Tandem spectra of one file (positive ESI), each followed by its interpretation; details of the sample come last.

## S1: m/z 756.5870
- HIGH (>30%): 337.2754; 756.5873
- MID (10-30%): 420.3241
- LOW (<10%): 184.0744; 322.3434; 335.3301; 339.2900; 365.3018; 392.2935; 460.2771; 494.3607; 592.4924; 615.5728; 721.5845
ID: The ion is C43H83NO7P+. Class: Glycerophospholipids. Elutes at 477 s.
Fragment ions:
- m/z 184.0744 C5H15NO4P+
- m/z 335.3301 C23H43O+
- m/z 337.2754 C21H37O3+
- m/z 420.3241 C22H47NO4P+
- m/z 615.5728 C41H75O3+
- m/z 756.5873 C43H83NO7P+ (precursor)

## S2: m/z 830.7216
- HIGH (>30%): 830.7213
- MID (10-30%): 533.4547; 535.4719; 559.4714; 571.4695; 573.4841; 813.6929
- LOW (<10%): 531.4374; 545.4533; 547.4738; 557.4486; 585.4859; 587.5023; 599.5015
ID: The ion is C52H96NO6+. Elutes at 595 s.
Fragment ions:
- m/z 533.4547 C34H61O4+
- m/z 535.4719 C34H63O4+
- m/z 547.4738 C35H63O4+
- m/z 557.4486 C35H59NO4+•
- m/z 559.4714 C36H63O4+
- m/z 585.4859 C38H65O4+
- m/z 587.5023 C38H67O4+
- m/z 599.5015 C39H67O4+
- m/z 830.7213 C52H96NO6+ (precursor)

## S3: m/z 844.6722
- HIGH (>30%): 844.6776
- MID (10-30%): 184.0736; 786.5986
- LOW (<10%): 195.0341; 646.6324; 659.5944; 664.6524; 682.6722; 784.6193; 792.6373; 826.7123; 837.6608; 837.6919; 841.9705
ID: Lipid: PC 40:1 (C48H94NO8P, [M+H]+). Elutes at 508 s.
Fragment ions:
- m/z 184.0736 C5H15NO4P+
- m/z 682.6722 C43H88NO4+
- m/z 784.6193 C45H87NO7P+ (loss of C3H8O)
- m/z 786.5986 C44H85NO8P+ (loss of C4H10)
- m/z 844.6776 C48H95NO8P+ (precursor)

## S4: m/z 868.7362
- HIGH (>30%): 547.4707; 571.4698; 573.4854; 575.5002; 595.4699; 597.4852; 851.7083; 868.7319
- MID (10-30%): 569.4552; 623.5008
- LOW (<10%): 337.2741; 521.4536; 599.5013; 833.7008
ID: Level 4: C55H98NO6+. Elutes at 595 s.
Fragment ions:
- m/z 337.2741 C21H37O3+
- m/z 547.4707 C35H63O4+
- m/z 569.4552 C37H61O4+
- m/z 595.4699 C39H63O4+
- m/z 599.5013 C39H67O4+
- m/z 833.7008 C55H93O5+ (loss of H2O + NH3)
- m/z 868.7319 C55H98NO6+ (precursor)

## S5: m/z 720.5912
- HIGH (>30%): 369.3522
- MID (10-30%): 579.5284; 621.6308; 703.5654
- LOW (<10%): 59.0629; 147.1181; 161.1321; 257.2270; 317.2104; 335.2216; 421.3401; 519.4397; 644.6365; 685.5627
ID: Likely formula C47H74O4 ([M+NH4]+, ion C47H78NO4+). Elutes at 534 s.
Fragment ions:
- m/z 335.2216 C20H31O4+
- m/z 369.3522 C27H45+
- m/z 703.5654 C47H75O4+ (loss of NH3)
Possible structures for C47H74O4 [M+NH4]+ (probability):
- 0.54 CCCCCC(O)C=CC1C(=O)C=CC1CC=CCCCC(=O)OC1CCC2(C)C(=CCC3C2CCC2(C)C(C(C)CCCC(C)C)CCC32)C1
- 0.46 not listed

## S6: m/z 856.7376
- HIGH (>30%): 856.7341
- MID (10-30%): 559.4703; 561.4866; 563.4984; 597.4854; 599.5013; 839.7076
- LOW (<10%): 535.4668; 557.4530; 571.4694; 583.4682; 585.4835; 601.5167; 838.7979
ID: Formula only (level 4): ion C54H98NO6+; adduct uncertain. Elutes at 600 s.
Fragment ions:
- m/z 559.4703 C36H63O4+
- m/z 561.4866 C36H65O4+
- m/z 599.5013 C39H67O4+
- m/z 601.5167 C39H69O4+
- m/z 856.7341 C54H98NO6+ (precursor)

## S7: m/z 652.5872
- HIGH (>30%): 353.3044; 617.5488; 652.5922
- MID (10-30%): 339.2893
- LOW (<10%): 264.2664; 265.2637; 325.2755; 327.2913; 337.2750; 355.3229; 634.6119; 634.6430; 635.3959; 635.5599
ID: Level 3: DG 18:1_19:1 | C40H74O5 | [M+NH4]+. Elutes at 505 s.
Fragment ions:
- m/z 337.2750 C21H37O3+
- m/z 339.2893 C21H39O3+
- m/z 353.3044 C22H41O3+
- m/z 617.5488 C40H73O4+ (loss of H2O + NH3)
- m/z 635.5599 C40H75O5+ (loss of NH3)
- m/z 652.5922 C40H78NO5+ (precursor)

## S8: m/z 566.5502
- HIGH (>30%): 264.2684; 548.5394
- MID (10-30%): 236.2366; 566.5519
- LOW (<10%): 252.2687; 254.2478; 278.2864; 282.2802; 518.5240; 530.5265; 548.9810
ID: Level 3: Cer 18:1;O2/18:0 | C36H71NO3 | [M+H]+. Elutes at 450 s.
Fragment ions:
- m/z 236.2366 C16H30N+
- m/z 252.2687 C17H34N+
- m/z 264.2684 C18H34N+
- m/z 282.2802 C18H36NO+
- m/z 548.5394 C36H70NO2+ (loss of H2O)
- m/z 566.5519 C36H72NO3+ (precursor)

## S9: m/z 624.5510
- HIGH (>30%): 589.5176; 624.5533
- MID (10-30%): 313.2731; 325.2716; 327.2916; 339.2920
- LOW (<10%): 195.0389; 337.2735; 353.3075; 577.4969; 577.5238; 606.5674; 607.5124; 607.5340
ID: Level 3: DG 35:2 | C38H70O5 | [M+NH4]+. Elutes at 480 s.
Fragment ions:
- m/z 313.2731 C19H37O3+
- m/z 327.2916 C20H39O3+
- m/z 337.2735 C21H37O3+
- m/z 339.2920 C21H39O3+
- m/z 589.5176 C38H69O4+ (loss of H2O + NH3)
- m/z 624.5533 C38H74NO5+ (precursor)

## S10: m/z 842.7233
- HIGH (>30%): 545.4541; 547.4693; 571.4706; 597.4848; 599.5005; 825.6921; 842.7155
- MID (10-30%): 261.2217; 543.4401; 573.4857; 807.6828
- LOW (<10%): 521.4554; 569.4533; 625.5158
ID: Formula only (level 4): ion C53H96NO6+; adduct uncertain. Elutes at 589 s.
Fragment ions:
- m/z 261.2217 C18H29O+
- m/z 521.4554 C33H61O4+
- m/z 543.4401 C35H59O4+
- m/z 571.4706 C37H63O4+
- m/z 573.4857 C37H65O4+

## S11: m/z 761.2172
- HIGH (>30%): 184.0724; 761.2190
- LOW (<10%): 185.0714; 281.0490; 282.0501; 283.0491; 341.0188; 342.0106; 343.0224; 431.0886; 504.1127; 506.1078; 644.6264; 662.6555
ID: Unknown. Elutes at 521 s.

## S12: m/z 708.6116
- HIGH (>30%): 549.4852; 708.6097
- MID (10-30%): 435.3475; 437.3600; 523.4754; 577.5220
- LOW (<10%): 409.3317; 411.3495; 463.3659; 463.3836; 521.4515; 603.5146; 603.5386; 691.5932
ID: [M+NH4]+ of TG 40:2, C43H78O6 (rule-based lipid annotation). Elutes at 546 s.
Fragment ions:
- m/z 409.3317 C25H45O4+
- m/z 411.3495 C25H47O4+
- m/z 435.3475 C27H47O4+
- m/z 523.4754 C33H63O4+
- m/z 577.5220 C37H69O4+
- m/z 603.5386 C39H71O4+
- m/z 691.5932 C43H79O6+ (loss of NH3)
- m/z 708.6097 C43H82NO6+ (precursor)

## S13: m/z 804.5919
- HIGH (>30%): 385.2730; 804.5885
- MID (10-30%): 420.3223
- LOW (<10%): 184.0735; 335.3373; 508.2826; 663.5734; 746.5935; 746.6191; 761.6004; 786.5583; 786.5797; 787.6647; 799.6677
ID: The ion is C47H83NO7P+. Elutes at 467 s.
Fragment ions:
- m/z 184.0735 C5H15NO4P+
- m/z 420.3223 C22H47NO4P+
- m/z 663.5734 C45H75O3+
- m/z 786.5797 C47H81NO6P+ (loss of H2O)
- m/z 804.5885 C47H83NO7P+ (precursor)

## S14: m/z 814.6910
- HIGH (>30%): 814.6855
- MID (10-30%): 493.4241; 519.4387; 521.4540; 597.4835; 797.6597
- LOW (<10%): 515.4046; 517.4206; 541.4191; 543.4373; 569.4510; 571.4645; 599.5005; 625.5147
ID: Precursor ion composition C51H92NO6+; no structure assigned. Elutes at 575 s.
Fragment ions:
- m/z 493.4241 C31H57O4+
- m/z 571.4645 C36H61NO4+•
- m/z 814.6855 C51H92NO6+ (precursor)

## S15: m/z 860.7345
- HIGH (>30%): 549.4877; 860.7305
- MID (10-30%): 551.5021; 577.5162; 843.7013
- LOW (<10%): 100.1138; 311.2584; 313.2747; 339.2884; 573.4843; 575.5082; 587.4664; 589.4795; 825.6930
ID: Likely formula C53H94O7 ([M+NH4]+, ion C53H98NO7+). Elutes at 587 s.
Fragment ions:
- m/z 313.2747 C19H37O3+
- m/z 549.4877 C35H65O4+
- m/z 551.5021 C35H67O4+
- m/z 575.5082 C37H67O4+
- m/z 587.4664 C37H63O5+
- m/z 860.7305 C53H98NO7+ (precursor)

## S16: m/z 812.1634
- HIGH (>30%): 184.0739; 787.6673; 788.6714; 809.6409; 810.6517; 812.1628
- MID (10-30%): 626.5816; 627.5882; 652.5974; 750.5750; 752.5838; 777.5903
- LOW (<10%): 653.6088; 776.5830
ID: Unassigned. Elutes at 467 s.

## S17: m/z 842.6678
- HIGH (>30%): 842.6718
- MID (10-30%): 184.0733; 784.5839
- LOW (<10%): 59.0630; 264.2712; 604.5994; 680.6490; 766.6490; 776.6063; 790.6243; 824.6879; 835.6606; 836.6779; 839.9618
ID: Lipid PC 40:2 (C48H92NO8P, [M+H]+); chains and positions are not fixed. Elutes at 478 s.
Fragment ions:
- m/z 184.0733 C5H15NO4P+
- m/z 264.2712 C18H34N+
- m/z 766.6490 C46H89NO5P+ (loss of C2H4O3)
- m/z 784.5839 C44H83NO8P+ (loss of C4H10)
- m/z 842.6718 C48H93NO8P+ (precursor)

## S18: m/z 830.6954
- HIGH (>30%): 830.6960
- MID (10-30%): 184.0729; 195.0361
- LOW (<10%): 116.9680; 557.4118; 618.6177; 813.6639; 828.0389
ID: [M+H]+ of PC O-40:1, C48H96NO7P (rule-based lipid annotation). Elutes at 526 s.
Fragment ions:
- m/z 184.0729 C5H15NO4P+
- m/z 618.6177 C41H80NO2+
- m/z 830.6960 C48H97NO7P+ (precursor)

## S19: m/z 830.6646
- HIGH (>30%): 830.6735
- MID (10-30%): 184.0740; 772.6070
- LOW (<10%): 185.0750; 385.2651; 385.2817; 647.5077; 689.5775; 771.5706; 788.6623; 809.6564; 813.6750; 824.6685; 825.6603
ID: phosphatidylcholine; PC 39:1; C47H92NO8P; [M+H]+. Elutes at 473 s.
Fragment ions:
- m/z 184.0740 C5H15NO4P+
- m/z 647.5077 C36H72O7P+
- m/z 830.6735 C47H93NO8P+ (precursor)

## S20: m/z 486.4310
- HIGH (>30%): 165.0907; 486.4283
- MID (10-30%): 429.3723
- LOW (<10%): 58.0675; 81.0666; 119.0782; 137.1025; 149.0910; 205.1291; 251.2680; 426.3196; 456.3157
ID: The ion is C32H56NO2+. Elutes at 461 s.
Fragment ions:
- m/z 165.0907 C10H13O2+
- m/z 429.3723 C29H49O2+ (loss of C3H7N)
- m/z 486.4283 C32H56NO2+ (precursor)

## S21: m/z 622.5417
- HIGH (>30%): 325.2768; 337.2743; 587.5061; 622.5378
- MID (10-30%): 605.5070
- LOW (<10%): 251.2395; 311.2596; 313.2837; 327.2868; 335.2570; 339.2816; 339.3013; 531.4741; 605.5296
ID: The ion is C38H72NO5+. Elutes at 451 s.
Fragment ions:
- m/z 335.2570 C21H35O3+
- m/z 337.2743 C21H37O3+
- m/z 587.5061 C38H67O4+ (loss of H2O + NH3)
- m/z 622.5378 C38H72NO5+ (precursor)

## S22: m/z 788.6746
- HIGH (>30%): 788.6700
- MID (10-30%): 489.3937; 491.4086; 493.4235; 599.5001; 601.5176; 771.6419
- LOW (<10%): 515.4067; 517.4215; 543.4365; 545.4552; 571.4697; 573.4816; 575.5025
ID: Formula only (level 4): ion C49H90NO6+; adduct uncertain. Elutes at 569 s.
Fragment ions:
- m/z 489.3937 C31H53O4+
- m/z 491.4086 C31H55O4+
- m/z 493.4235 C31H57O4+
- m/z 545.4552 C35H61O4+
- m/z 575.5025 C37H67O4+
- m/z 601.5176 C39H69O4+
- m/z 788.6700 C49H90NO6+ (precursor)

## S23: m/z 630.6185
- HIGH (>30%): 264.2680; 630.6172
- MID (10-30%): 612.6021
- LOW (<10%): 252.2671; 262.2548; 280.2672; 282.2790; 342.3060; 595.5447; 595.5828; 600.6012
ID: Cer 18:1;O2/24:1, C42H81NO3, [M+H-H2O]+; ceramide by its class-specific fragments. Elutes at 515 s.
Fragment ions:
- m/z 262.2548 C18H32N+
- m/z 264.2680 C18H34N+
- m/z 282.2790 C18H36NO+
- m/z 630.6172 C42H80NO2+ (precursor)

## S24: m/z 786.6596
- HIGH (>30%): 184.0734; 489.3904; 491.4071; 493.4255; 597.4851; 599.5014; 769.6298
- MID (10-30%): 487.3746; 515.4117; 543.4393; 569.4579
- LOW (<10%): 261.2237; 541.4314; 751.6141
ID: Lipid: TG 46:5 (C49H84O6, [M+NH4]+). Only the total of carbons and double bonds is known. Elutes at 554 s.
Fragment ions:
- m/z 261.2237 C18H29O+
- m/z 493.4255 C31H57O4+
- m/z 515.4117 C33H55O4+
- m/z 543.4393 C35H59O4+
- m/z 569.4579 C37H61O4+
- m/z 599.5014 C39H67O4+

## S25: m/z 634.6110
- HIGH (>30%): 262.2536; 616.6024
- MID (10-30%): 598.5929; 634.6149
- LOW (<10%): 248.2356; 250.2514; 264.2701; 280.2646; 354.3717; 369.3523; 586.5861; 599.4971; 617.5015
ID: Likely formula C41H79NO3 ([M+H]+, ion C41H80NO3+). Elutes at 507 s.
Fragment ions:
- m/z 262.2536 C18H32N+
- m/z 280.2646 C18H34NO+
- m/z 598.5929 C41H76NO+ (loss of 2 H2O)
- m/z 616.6024 C41H78NO2+ (loss of H2O)
- m/z 634.6149 C41H80NO3+ (precursor)

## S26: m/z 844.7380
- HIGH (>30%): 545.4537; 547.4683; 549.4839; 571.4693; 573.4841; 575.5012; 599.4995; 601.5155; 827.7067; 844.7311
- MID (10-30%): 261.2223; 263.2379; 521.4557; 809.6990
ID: The ion is best explained as C53H98NO6+. Elutes at 602 s.
Fragment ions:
- m/z 261.2223 C18H29O+
- m/z 263.2379 C18H31O+
- m/z 521.4557 C33H61O4+
- m/z 575.5012 C37H67O4+
- m/z 809.6990 C53H93O5+ (loss of H2O + NH3)

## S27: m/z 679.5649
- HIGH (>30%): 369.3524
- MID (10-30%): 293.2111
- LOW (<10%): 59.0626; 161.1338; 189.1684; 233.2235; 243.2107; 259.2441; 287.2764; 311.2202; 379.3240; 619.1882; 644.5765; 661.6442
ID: The ion is C45H75O4+. Class: Steroids and steroid derivatives. Elutes at 528 s.
Fragment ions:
- m/z 287.2764 C21H35+
- m/z 293.2111 C18H29O3+
- m/z 369.3524 C27H45+
- m/z 379.3240 C24H43O3+

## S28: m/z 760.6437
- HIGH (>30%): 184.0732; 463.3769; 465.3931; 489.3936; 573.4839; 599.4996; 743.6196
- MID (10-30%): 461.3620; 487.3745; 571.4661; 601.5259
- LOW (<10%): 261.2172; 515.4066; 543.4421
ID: triacylglycerol; TG 44:4; C47H82O6; [M+NH4]+. Elutes at 549 s.
Fragment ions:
- m/z 461.3620 C29H49O4+
- m/z 463.3769 C29H51O4+
- m/z 465.3931 C29H53O4+
- m/z 489.3936 C31H53O4+
- m/z 543.4421 C35H59O4+
- m/z 743.6196 C47H83O6+ (loss of NH3)

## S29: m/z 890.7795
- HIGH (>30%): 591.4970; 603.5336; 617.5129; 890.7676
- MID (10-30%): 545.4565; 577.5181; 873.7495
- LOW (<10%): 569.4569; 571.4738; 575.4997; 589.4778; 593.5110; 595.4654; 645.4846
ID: The ion is C55H104NO7+. Class: Glycerolipids. Elutes at 580 s.
Fragment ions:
- m/z 545.4565 C35H61O4+
- m/z 577.5181 C37H69O4+
- m/z 591.4970 C37H67O5+
- m/z 603.5336 C39H71O4+
- m/z 617.5129 C39H69O5+

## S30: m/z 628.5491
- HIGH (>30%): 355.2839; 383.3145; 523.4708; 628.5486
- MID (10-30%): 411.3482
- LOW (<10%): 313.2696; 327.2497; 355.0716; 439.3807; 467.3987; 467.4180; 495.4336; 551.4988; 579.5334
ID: [M+NH4]+ of TG 34:0, C37H70O6 (rule-based lipid annotation). Elutes at 507 s.
Fragment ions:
- m/z 355.2839 C21H39O4+
- m/z 383.3145 C23H43O4+
- m/z 411.3482 C25H47O4+
- m/z 439.3807 C27H51O4+
- m/z 523.4708 C33H63O4+
- m/z 628.5486 C37H74NO6+ (precursor)

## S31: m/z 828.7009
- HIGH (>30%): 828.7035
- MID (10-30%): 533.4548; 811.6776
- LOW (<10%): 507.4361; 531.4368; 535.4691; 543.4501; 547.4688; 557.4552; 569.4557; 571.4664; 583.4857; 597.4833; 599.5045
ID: Precursor ion composition C52H94NO6+; no structure assigned. Elutes at 582 s.
Fragment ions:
- m/z 533.4548 C34H61O4+
- m/z 557.4552 C36H61O4+
- m/z 569.4557 C37H61O4+
- m/z 599.5045 C39H67O4+
- m/z 828.7035 C52H94NO6+ (precursor)

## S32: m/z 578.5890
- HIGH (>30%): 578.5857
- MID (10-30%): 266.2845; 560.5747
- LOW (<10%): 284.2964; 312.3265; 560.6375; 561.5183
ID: The ion is C38H76NO2+. Elutes at 492 s.
Fragment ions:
- m/z 266.2845 C18H36N+
- m/z 284.2964 C18H38NO+
- m/z 312.3265 C20H42NO+
- m/z 560.5747 C38H74NO+ (loss of H2O)
- m/z 578.5857 C38H76NO2+ (precursor)
Possible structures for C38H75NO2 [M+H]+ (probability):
- 0.30 N-[(E,2S,3R)-3-hydroxyoctadec-4-en-2-yl]icosanamide, CCCCCCCCCCCCCC=CC(O)C(C)NC(=O)CCCCCCCCCCCCCCCCCCC
- 0.05 N-[(E,2R)-1-hydroxyoctadec-4-en-2-yl]icosanamide, CCCCCCCCCCCCCC=CCC(CO)NC(=O)CCCCCCCCCCCCCCCCCCC
- 0.65 not listed

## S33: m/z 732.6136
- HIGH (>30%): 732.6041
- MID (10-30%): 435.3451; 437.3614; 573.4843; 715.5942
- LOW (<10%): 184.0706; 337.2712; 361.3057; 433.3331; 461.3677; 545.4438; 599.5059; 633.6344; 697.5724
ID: Precursor ion composition C45H82NO6+; no structure assigned. Elutes at 528 s.
Fragment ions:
- m/z 433.3331 C27H45O4+
- m/z 437.3614 C27H49O4+
- m/z 545.4438 C34H59NO4+•
- m/z 599.5059 C39H67O4+
- m/z 715.5942 C45H79O6+ (loss of NH3)

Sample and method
Source: Homo sapiens
This injection: method: QTOF positive mode; time: baseline before first ECT; material: blood plasma; treatment: electroconvulsive therapy; clinical group: treatment-resistant depression
Study: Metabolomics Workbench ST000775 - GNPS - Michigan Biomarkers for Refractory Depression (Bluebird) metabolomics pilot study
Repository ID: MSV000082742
